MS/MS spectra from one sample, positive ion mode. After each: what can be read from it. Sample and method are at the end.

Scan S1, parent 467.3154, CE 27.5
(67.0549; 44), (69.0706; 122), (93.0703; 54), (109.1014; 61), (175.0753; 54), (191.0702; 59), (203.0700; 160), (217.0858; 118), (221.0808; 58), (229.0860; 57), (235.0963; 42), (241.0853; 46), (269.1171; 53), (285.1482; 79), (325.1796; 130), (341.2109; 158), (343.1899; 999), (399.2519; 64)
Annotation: C30H43O4+; most likely C30H42O4 as [M+H]+. No structure assigned.
Peaks: 399.2519 C25H35O4+ (C5H8 lost) | 343.1899 C21H27O4+ | 341.2109 C22H29O3+ | 325.1796 C21H25O3+ | 285.1482 C18H21O3+ | 269.1171 C17H17O3+ | 241.0853 C15H13O3+ | 235.0963 C13H15O4+ | 229.0860 C14H13O3+ | 221.0808 C12H13O4+ | 217.0858 C13H13O3+ | 203.0700 C12H11O3+ | 191.0702 C11H11O3+ | 175.0753 C11H11O2+ | 109.1014 C8H13+ | 93.0703 C7H9+ | 69.0706 C5H9+ | 67.0549 C5H7+

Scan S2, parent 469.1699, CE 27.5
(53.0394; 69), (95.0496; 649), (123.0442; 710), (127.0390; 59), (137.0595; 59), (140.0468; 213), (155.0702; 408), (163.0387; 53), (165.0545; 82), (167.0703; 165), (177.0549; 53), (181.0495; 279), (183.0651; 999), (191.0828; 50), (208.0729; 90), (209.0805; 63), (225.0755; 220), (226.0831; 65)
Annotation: C22H29O11+; most likely C22H28O11 as [M+H]+. No structure assigned.
Peaks: 225.0755 C11H13O5+ | 209.0805 C11H13O4+ | 183.0651 C9H11O4+ | 181.0495 C9H9O4+ | 177.0549 C10H9O3+ | 167.0703 C9H11O3+ | 165.0545 C9H9O3+ | 163.0387 C9H7O3+ | 155.0702 C8H11O3+ | 140.0468 C7H8O3+• | 137.0595 C8H9O2+ | 127.0390 C6H7O3+ | 123.0442 C7H7O2+ | 95.0496 C6H7O+ | 53.0394 C4H5+
Ranked candidates for C22H28O11 [M+H]+: COc1cc(C(=O)C(CO)Oc2c(OC)cc(C(O)C(O)CO)cc2OC)cc(OC)c1O (in silico), p=0.13 | something else, p=0.87

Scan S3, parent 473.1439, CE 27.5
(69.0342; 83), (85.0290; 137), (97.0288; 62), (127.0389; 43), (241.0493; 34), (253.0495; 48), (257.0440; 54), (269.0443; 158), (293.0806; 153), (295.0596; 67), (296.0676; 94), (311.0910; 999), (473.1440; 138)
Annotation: C24H25O10+; most likely C24H24O10 as [M+H]+. No structure assigned. Class: Benzopyrans.
Peaks: 473.1440 C24H25O10+ (precursor) | 311.0910 C18H15O5+ | 295.0596 C17H11O5+ | 293.0806 C18H13O4+ | 269.0443 C15H9O5+ | 257.0440 C14H9O5+ | 253.0495 C15H9O4+ | 127.0389 C6H7O3+ | 97.0288 C5H5O2+ | 85.0290 C4H5O2+ | 69.0342 C4H5O+

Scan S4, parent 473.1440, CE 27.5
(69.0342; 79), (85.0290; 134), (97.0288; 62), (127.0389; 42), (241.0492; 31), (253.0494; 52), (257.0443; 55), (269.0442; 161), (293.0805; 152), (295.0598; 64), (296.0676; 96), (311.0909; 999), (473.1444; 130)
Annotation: C24H25O10+; most likely C24H24O10 as [M+H]+. No structure assigned. Class: Benzopyrans.
Peaks: 473.1444 C24H25O10+ (precursor) | 311.0909 C18H15O5+ | 295.0598 C17H11O5+ | 293.0805 C18H13O4+ | 269.0442 C15H9O5+ | 257.0443 C14H9O5+ | 253.0494 C15H9O4+ | 127.0389 C6H7O3+ | 97.0288 C5H5O2+ | 85.0290 C4H5O2+ | 69.0342 C4H5O+

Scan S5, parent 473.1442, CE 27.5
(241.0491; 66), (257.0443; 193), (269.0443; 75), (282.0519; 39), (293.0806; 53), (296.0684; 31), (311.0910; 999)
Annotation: C24H25O10+; most likely C24H24O10 as [M+H]+. No structure assigned. Class: Benzopyrans.
Peaks: 311.0910 C18H15O5+ | 293.0806 C18H13O4+ | 269.0443 C15H9O5+ | 257.0443 C14H9O5+ | 241.0491 C14H9O4+

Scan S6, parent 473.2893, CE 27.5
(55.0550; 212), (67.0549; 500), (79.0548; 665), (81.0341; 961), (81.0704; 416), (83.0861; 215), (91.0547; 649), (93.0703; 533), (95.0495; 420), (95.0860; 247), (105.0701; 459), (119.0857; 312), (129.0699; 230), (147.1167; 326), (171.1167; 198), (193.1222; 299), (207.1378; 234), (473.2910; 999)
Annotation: The ion is C28H41O6+.
Peaks: 473.2910 C28H41O6+ (precursor) | 207.1378 C13H19O2+ | 193.1222 C12H17O2+ | 171.1167 C13H15+ | 147.1167 C11H15+ | 129.0699 C10H9+ | 119.0857 C9H11+ | 105.0701 C8H9+ | 95.0860 C7H11+ | 95.0495 C6H7O+ | 93.0703 C7H9+ | 91.0547 C7H7+ | 83.0861 C6H11+ | 81.0704 C6H9+ | 81.0341 C5H5O+ | 79.0548 C6H7+ | 67.0549 C5H7+ | 55.0550 C4H7+

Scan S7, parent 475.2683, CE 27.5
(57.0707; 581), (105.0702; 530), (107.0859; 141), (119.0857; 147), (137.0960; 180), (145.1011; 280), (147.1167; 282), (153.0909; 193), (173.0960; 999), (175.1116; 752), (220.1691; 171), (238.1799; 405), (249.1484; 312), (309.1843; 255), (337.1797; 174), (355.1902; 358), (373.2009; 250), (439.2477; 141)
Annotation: The ion is C27H39O7+.
Peaks: 439.2477 C27H35O5+ (2 H2O lost) | 373.2009 C22H29O5+ | 355.1902 C22H27O4+ | 309.1843 C21H25O2+ | 249.1484 C15H21O3+ | 175.1116 C12H15O+ | 173.0960 C12H13O+ | 153.0909 C9H13O2+ | 147.1167 C11H15+ | 145.1011 C11H13+ | 137.0960 C9H13O+ | 119.0857 C9H11+ | 107.0859 C8H11+ | 105.0702 C8H9+ | 57.0707 C4H9+

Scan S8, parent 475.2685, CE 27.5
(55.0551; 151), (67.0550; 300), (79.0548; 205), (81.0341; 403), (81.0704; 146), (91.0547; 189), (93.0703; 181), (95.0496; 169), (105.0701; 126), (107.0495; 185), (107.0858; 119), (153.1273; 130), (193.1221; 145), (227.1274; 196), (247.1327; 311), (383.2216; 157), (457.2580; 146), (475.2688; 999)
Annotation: The ion is C27H39O7+.
Peaks: 475.2688 C27H39O7+ (precursor) | 457.2580 C27H37O6+ (H2O lost) | 383.2216 C24H31O4+ (C3H8O3 lost) | 247.1327 C15H19O3+ | 227.1274 C12H19O4+ | 193.1221 C12H17O2+ | 153.1273 C10H17O+ | 107.0858 C8H11+ | 107.0495 C7H7O+ | 105.0701 C8H9+ | 95.0496 C6H7O+ | 93.0703 C7H9+ | 91.0547 C7H7+ | 81.0704 C6H9+ | 81.0341 C5H5O+ | 79.0548 C6H7+ | 67.0550 C5H7+ | 55.0551 C4H7+

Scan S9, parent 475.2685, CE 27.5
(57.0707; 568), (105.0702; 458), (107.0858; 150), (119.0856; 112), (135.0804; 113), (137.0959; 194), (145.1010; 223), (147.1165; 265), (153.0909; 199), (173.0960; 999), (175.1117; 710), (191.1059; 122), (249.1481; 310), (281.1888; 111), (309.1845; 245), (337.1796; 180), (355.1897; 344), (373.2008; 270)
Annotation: The ion is C27H39O7+.
Peaks: 373.2008 C22H29O5+ | 355.1897 C22H27O4+ | 309.1845 C21H25O2+ | 249.1481 C15H21O3+ | 191.1059 C12H15O2+ | 175.1117 C12H15O+ | 173.0960 C12H13O+ | 153.0909 C9H13O2+ | 147.1165 C11H15+ | 145.1010 C11H13+ | 137.0959 C9H13O+ | 135.0804 C9H11O+ | 119.0856 C9H11+ | 107.0858 C8H11+ | 105.0702 C8H9+ | 57.0707 C4H9+

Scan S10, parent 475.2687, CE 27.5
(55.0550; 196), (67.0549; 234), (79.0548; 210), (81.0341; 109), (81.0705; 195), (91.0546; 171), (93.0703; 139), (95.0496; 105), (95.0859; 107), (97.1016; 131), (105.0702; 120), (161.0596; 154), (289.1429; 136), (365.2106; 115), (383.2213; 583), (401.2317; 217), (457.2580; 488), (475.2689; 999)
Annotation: The ion is C27H39O7+.
Peaks: 475.2689 C27H39O7+ (precursor) | 457.2580 C27H37O6+ (H2O lost) | 401.2317 C24H33O5+ (C3H6O2 lost) | 383.2213 C24H31O4+ (C3H8O3 lost) | 365.2106 C24H29O3+ | 289.1429 C17H21O4+ | 161.0596 C10H9O2+ | 105.0702 C8H9+ | 97.1016 C7H13+ | 95.0859 C7H11+ | 95.0496 C6H7O+ | 93.0703 C7H9+ | 91.0546 C7H7+ | 81.0705 C6H9+ | 81.0341 C5H5O+ | 79.0548 C6H7+ | 67.0549 C5H7+ | 55.0550 C4H7+

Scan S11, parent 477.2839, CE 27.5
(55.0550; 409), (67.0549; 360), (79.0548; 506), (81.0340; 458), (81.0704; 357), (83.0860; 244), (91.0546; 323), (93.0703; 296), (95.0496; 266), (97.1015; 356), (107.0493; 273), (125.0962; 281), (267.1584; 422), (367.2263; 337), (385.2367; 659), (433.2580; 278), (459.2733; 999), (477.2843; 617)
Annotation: The ion is C27H41O7+.
Peaks: 477.2843 C27H41O7+ (precursor) | 459.2733 C27H39O6+ (H2O lost) | 433.2580 C25H37O6+ (C2H4O lost) | 385.2367 C24H33O4+ (C3H8O3 lost) | 367.2263 C24H31O3+ | 267.1584 C15H23O4+ | 125.0962 C8H13O+ | 107.0493 C7H7O+ | 97.1015 C7H13+ | 95.0496 C6H7O+ | 93.0703 C7H9+ | 91.0546 C7H7+ | 83.0860 C6H11+ | 81.0704 C6H9+ | 81.0340 C5H5O+ | 79.0548 C6H7+ | 67.0549 C5H7+ | 55.0550 C4H7+

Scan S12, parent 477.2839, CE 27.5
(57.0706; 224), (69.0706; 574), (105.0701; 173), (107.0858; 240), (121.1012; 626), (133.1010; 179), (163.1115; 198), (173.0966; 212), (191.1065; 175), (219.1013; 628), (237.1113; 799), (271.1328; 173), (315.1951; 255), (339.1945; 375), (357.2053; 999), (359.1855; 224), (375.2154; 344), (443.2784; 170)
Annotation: C27H41O7+; most likely C27H40O7 as [M+H]+. No structure assigned.
Peaks: 359.1855 C21H27O5+ | 357.2053 C22H29O4+ | 315.1951 C20H27O3+ | 271.1328 C17H19O3+ | 219.1013 C13H15O3+ | 191.1065 C12H15O2+ | 173.0966 C12H13O+ | 163.1115 C11H15O+ | 133.1010 C10H13+ | 121.1012 C9H13+ | 107.0858 C8H11+ | 105.0701 C8H9+ | 69.0706 C5H9+ | 57.0706 C4H9+
Ranked candidates for C27H40O7 [M+H]+: CCC(C)C(=O)C1=C(O)C(C)(CC=C(C)C)C(=O)C2(CC3C(CCC3(C)O)C(C)(OO)C2)C1=O (in silico), p=0.13 | Chipericumin B, CCC(C)C(=O)C1=C2OC(C(C)(C)O)CC2(C)C(=O)C2(CC3C(CCC3(C)O)C(C)(O)C2)C1=O, p=0.13 | something else, p=0.74

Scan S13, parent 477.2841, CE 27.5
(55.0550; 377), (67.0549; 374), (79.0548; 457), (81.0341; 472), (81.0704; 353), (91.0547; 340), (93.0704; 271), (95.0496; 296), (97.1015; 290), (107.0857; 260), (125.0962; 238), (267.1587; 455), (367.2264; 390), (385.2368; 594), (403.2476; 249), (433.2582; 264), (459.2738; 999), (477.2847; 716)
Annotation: The ion is C27H41O7+.
Peaks: 477.2847 C27H41O7+ (precursor) | 459.2738 C27H39O6+ (H2O lost) | 433.2582 C25H37O6+ (C2H4O lost) | 403.2476 C24H35O5+ (C3H6O2 lost) | 385.2368 C24H33O4+ (C3H8O3 lost) | 367.2264 C24H31O3+ | 267.1587 C15H23O4+ | 125.0962 C8H13O+ | 107.0857 C8H11+ | 97.1015 C7H13+ | 95.0496 C6H7O+ | 93.0704 C7H9+ | 91.0547 C7H7+ | 81.0704 C6H9+ | 81.0341 C5H5O+ | 79.0548 C6H7+ | 67.0549 C5H7+ | 55.0550 C4H7+

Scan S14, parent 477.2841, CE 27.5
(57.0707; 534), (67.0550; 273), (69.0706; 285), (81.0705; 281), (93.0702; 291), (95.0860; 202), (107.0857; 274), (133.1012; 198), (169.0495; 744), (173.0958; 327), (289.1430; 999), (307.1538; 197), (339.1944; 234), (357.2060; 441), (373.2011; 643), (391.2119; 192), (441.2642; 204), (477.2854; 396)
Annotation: C27H41O7+; most likely C27H40O7 as [M+H]+. No structure assigned.
Peaks: 477.2854 C27H41O7+ (precursor) | 441.2642 C27H37O5+ (2 H2O lost) | 391.2119 C22H31O6+ (C5H10O lost) | 373.2011 C22H29O5+ | 357.2060 C22H29O4+ | 307.1538 C17H23O5+ | 289.1430 C17H21O4+ | 173.0958 C12H13O+ | 169.0495 C8H9O4+ | 133.1012 C10H13+ | 107.0857 C8H11+ | 95.0860 C7H11+ | 93.0702 C7H9+ | 81.0705 C6H9+ | 69.0706 C5H9+ | 67.0550 C5H7+ | 57.0707 C4H9+
Ranked candidates for C27H40O7 [M+H]+: Chipericumin B, CCC(C)C(=O)C1=C2OC(C(C)(C)O)CC2(C)C(=O)C2(CC3C(CCC3(C)O)C(C)(O)C2)C1=O, p=0.13 | something else, p=0.87

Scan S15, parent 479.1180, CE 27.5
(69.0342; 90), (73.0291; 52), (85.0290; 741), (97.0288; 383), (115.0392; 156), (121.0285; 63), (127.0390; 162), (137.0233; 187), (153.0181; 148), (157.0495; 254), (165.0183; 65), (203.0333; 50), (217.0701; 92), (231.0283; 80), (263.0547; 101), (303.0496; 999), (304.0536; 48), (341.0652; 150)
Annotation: The ion is C22H23O12+. Class: Flavonoids.
Peaks: 341.0652 C18H13O7+ | 303.0496 C15H11O7+ | 263.0547 C13H11O6+ | 231.0283 C12H7O5+ | 217.0701 C9H13O6+ | 203.0333 C11H7O4+ | 165.0183 C8H5O4+ | 157.0495 C7H9O4+ | 153.0181 C7H5O4+ | 137.0233 C7H5O3+ | 127.0390 C6H7O3+ | 121.0285 C7H5O2+ | 115.0392 C5H7O3+ | 97.0288 C5H5O2+ | 85.0290 C4H5O2+ | 73.0291 C3H5O2+ | 69.0342 C4H5O+

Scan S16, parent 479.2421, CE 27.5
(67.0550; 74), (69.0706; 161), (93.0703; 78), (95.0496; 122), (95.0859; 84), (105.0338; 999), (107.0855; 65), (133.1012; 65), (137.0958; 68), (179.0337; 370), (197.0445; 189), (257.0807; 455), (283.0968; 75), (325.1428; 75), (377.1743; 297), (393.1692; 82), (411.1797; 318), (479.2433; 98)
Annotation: The ion is C29H35O6+.
Peaks: 479.2433 C29H35O6+ (precursor) | 411.1797 C24H27O6+ (C5H8 lost) | 393.1692 C24H25O5+ (C5H10O lost) | 377.1743 C24H25O4+ | 325.1428 C20H21O4+ | 283.0968 C17H15O4+ | 257.0807 C15H13O4+ | 197.0445 C9H9O5+ | 179.0337 C9H7O4+ | 137.0958 C9H13O+ | 133.1012 C10H13+ | 107.0855 C8H11+ | 105.0338 C7H5O+ | 95.0859 C7H11+ | 95.0496 C6H7O+ | 93.0703 C7H9+ | 69.0706 C5H9+ | 67.0550 C5H7+

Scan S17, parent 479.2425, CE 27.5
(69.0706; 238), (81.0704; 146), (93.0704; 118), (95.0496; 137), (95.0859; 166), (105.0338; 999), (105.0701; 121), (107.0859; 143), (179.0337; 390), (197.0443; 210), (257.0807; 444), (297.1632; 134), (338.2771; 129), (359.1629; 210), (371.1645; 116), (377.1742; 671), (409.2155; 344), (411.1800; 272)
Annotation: The ion is C29H35O6+.
Peaks: 411.1800 C24H27O6+ (C5H8 lost) | 377.1742 C24H25O4+ | 297.1632 C23H21+ | 257.0807 C15H13O4+ | 197.0443 C9H9O5+ | 179.0337 C9H7O4+ | 107.0859 C8H11+ | 105.0701 C8H9+ | 105.0338 C7H5O+ | 95.0859 C7H11+ | 95.0496 C6H7O+ | 93.0704 C7H9+ | 81.0704 C6H9+ | 69.0706 C5H9+

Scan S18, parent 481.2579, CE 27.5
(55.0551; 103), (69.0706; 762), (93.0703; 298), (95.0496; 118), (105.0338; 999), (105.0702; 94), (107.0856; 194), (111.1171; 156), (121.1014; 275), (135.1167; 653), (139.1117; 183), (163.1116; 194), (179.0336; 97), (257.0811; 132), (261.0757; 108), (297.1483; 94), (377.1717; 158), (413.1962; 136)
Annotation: Tentative composition C29H37O6+.
Peaks: 413.1962 C24H29O6+ (C5H8 lost) | 297.1483 C19H21O3+ | 261.0757 C14H13O5+ | 257.0811 C15H13O4+ | 179.0336 C9H7O4+ | 163.1116 C11H15O+ | 139.1117 C9H15O+ | 135.1167 C10H15+ | 121.1014 C9H13+ | 111.1171 C8H15+ | 107.0856 C8H11+ | 105.0702 C8H9+ | 105.0338 C7H5O+ | 95.0496 C6H7O+ | 93.0703 C7H9+ | 69.0706 C5H9+ | 55.0551 C4H7+

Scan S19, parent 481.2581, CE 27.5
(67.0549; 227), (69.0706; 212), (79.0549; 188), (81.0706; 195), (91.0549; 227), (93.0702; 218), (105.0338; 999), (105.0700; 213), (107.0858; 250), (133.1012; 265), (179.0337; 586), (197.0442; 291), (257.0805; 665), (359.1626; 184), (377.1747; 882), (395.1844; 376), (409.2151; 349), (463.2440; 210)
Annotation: The ion is C29H37O6+.
Peaks: 409.2151 C29H29O2+ (H8O4 lost) | 395.1844 C24H27O5+ (C5H10O lost) | 377.1747 C24H25O4+ | 257.0805 C15H13O4+ | 197.0442 C9H9O5+ | 179.0337 C9H7O4+ | 133.1012 C10H13+ | 107.0858 C8H11+ | 105.0700 C8H9+ | 105.0338 C7H5O+ | 93.0702 C7H9+ | 91.0549 C7H7+ | 81.0706 C6H9+ | 79.0549 C6H7+ | 69.0706 C5H9+ | 67.0549 C5H7+

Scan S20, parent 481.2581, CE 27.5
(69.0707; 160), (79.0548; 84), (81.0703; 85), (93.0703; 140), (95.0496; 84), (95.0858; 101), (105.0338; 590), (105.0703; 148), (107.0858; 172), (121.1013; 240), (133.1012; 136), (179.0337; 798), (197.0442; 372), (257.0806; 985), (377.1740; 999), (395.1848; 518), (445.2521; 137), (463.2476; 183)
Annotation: The ion is C29H37O6+.
Peaks: 463.2476 C29H35O5+ (H2O lost) | 395.1848 C24H27O5+ (C5H10O lost) | 377.1740 C24H25O4+ | 257.0806 C15H13O4+ | 197.0442 C9H9O5+ | 179.0337 C9H7O4+ | 133.1012 C10H13+ | 121.1013 C9H13+ | 107.0858 C8H11+ | 105.0703 C8H9+ | 105.0338 C7H5O+ | 95.0858 C7H11+ | 95.0496 C6H7O+ | 93.0703 C7H9+ | 81.0703 C6H9+ | 79.0548 C6H7+ | 69.0707 C5H9+

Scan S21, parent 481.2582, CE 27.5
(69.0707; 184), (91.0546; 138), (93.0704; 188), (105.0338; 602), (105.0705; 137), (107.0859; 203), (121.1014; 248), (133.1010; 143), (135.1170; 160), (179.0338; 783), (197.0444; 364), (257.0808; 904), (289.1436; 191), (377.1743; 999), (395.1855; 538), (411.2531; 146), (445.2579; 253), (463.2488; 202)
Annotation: The ion is C29H37O6+.
Peaks: 463.2488 C29H35O5+ (H2O lost) | 411.2531 C26H35O4+ (C3H2O2 lost) | 395.1855 C24H27O5+ (C5H10O lost) | 377.1743 C24H25O4+ | 289.1436 C17H21O4+ | 257.0808 C15H13O4+ | 197.0444 C9H9O5+ | 179.0338 C9H7O4+ | 135.1170 C10H15+ | 133.1010 C10H13+ | 121.1014 C9H13+ | 107.0859 C8H11+ | 105.0705 C8H9+ | 105.0338 C7H5O+ | 93.0704 C7H9+ | 91.0546 C7H7+ | 69.0707 C5H9+

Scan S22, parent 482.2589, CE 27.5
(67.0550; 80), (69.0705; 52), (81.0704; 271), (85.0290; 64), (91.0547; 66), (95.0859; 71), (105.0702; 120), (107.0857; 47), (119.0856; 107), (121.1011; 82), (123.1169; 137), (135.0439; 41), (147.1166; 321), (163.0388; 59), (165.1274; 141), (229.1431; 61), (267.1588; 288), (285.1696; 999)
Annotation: C21H40NO11+; most likely C21H36O11 as [M+NH4]+. No structure assigned.
Peaks: 285.1696 C15H25O5+ | 229.1431 C12H21O4+ | 165.1274 C11H17O+ | 163.0388 C9H7O3+ | 147.1166 C11H15+ | 135.0439 C8H7O2+ | 123.1169 C9H15+ | 121.1011 C9H13+ | 119.0856 C9H11+ | 107.0857 C8H11+ | 105.0702 C8H9+ | 95.0859 C7H11+ | 91.0547 C7H7+ | 85.0290 C4H5O2+ | 81.0704 C6H9+ | 69.0705 C5H9+ | 67.0550 C5H7+

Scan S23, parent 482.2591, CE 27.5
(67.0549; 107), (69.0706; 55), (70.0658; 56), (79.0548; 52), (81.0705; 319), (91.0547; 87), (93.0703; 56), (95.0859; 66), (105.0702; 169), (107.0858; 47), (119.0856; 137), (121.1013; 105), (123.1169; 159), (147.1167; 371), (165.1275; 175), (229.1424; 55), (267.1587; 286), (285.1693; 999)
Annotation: C21H40NO11+; most likely C21H36O11 as [M+NH4]+. No structure assigned.
Peaks: 285.1693 C15H25O5+ | 165.1275 C11H17O+ | 147.1167 C11H15+ | 123.1169 C9H15+ | 121.1013 C9H13+ | 119.0856 C9H11+ | 107.0858 C8H11+ | 105.0702 C8H9+ | 95.0859 C7H11+ | 93.0703 C7H9+ | 91.0547 C7H7+ | 81.0705 C6H9+ | 79.0548 C6H7+ | 69.0706 C5H9+ | 67.0549 C5H7+

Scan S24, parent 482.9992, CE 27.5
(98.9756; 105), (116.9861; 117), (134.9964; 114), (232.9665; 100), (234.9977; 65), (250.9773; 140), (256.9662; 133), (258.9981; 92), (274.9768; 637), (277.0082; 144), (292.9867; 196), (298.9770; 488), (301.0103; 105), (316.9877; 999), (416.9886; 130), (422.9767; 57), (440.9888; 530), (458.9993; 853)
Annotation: No confident match or formula.

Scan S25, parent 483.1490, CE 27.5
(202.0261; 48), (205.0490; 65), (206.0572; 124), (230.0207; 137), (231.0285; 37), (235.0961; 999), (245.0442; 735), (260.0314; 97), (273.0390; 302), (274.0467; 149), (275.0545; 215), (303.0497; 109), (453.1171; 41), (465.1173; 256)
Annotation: C22H27O12+; most likely C22H26O12 as [M+H]+. No structure assigned.
Peaks: 303.0497 C15H11O7+ | 275.0545 C14H11O6+ | 274.0467 C14H10O6+• | 273.0390 C14H9O6+ | 245.0442 C13H9O5+ | 235.0961 C13H15O4+ | 206.0572 C11H10O4+• | 205.0490 C11H9O4+

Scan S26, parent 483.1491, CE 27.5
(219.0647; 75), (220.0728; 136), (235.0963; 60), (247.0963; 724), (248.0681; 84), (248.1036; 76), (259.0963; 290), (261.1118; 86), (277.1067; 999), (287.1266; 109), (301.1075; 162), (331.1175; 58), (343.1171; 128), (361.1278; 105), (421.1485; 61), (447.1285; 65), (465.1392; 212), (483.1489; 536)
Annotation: C22H27O12+; most likely C22H26O12 as [M+H]+. No structure assigned. Class: Organooxygen compounds.
Peaks: 483.1489 C22H27O12+ (precursor) | 465.1392 C22H25O11+ (H2O lost) | 447.1285 C22H23O10+ (2 H2O lost) | 421.1485 C21H25O9+ (CH2O3 lost) | 361.1278 C19H21O7+ | 343.1171 C19H19O6+ | 331.1175 C18H19O6+ | 301.1075 C17H17O5+ | 277.1067 C15H17O5+ | 261.1118 C15H17O4+ | 259.0963 C15H15O4+ | 247.0963 C14H15O4+ | 235.0963 C13H15O4+ | 220.0728 C12H12O4+• | 219.0647 C12H11O4+

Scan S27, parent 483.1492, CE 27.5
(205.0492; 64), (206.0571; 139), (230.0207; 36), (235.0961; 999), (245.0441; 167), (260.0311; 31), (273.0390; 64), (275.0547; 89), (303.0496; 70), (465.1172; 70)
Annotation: C22H27O12+; most likely C22H26O12 as [M+H]+. No structure assigned.
Peaks: 303.0496 C15H11O7+ | 275.0547 C14H11O6+ | 273.0390 C14H9O6+ | 245.0441 C13H9O5+ | 235.0961 C13H15O4+ | 206.0571 C11H10O4+• | 205.0492 C11H9O4+

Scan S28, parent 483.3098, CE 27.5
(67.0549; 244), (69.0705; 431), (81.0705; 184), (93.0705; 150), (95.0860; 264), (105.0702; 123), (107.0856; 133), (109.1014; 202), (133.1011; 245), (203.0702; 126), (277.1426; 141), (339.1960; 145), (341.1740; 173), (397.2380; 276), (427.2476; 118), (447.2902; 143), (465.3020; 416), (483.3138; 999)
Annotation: Precursor ion composition C30H43O5+; no structure assigned.
Peaks: 483.3138 C30H43O5+ (precursor) | 465.3020 C30H41O4+ (H2O lost) | 447.2902 C30H39O3+ (2 H2O lost) | 427.2476 C26H35O5+ (C4H8 lost) | 397.2380 C25H33O4+ (C5H10O lost) | 341.1740 C21H25O4+ | 339.1960 C22H27O3+ | 277.1426 C16H21O4+ | 203.0702 C12H11O3+ | 133.1011 C10H13+ | 109.1014 C8H13+ | 107.0856 C8H11+ | 105.0702 C8H9+ | 95.0860 C7H11+ | 93.0705 C7H9+ | 81.0705 C6H9+ | 69.0705 C5H9+ | 67.0549 C5H7+

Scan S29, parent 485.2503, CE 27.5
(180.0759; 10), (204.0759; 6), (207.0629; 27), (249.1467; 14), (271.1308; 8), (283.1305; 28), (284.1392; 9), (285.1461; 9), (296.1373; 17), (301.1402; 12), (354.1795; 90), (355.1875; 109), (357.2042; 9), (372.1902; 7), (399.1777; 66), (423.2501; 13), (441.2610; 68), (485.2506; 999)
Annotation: C26H38NaO7+; most likely C26H38O7 as [M+Na]+. No structure assigned.
Peaks: 485.2506 C26H38NaO7+ (precursor) | 441.2610 C25H38NaO5+ (CO2 lost) | 423.2501 C25H36NaO4+ (CH2O3 lost) | 399.1777 C21H28NaO6+ (C5H10O lost) | 357.2042 C20H30NaO4+ | 355.1875 C20H28NaO4+ | 354.1795 C20H27NaO4+• | 301.1402 C16H22NaO4+ | 285.1461 C16H22NaO3+ | 283.1305 C16H20NaO3+ | 271.1308 C15H20NaO3+ | 249.1467 C13H22NaO3+ | 207.0629 C9H12NaO4+

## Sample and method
Organism listed for the study: Hypericum longistylum
Instrument: Q Exactive
Dataset: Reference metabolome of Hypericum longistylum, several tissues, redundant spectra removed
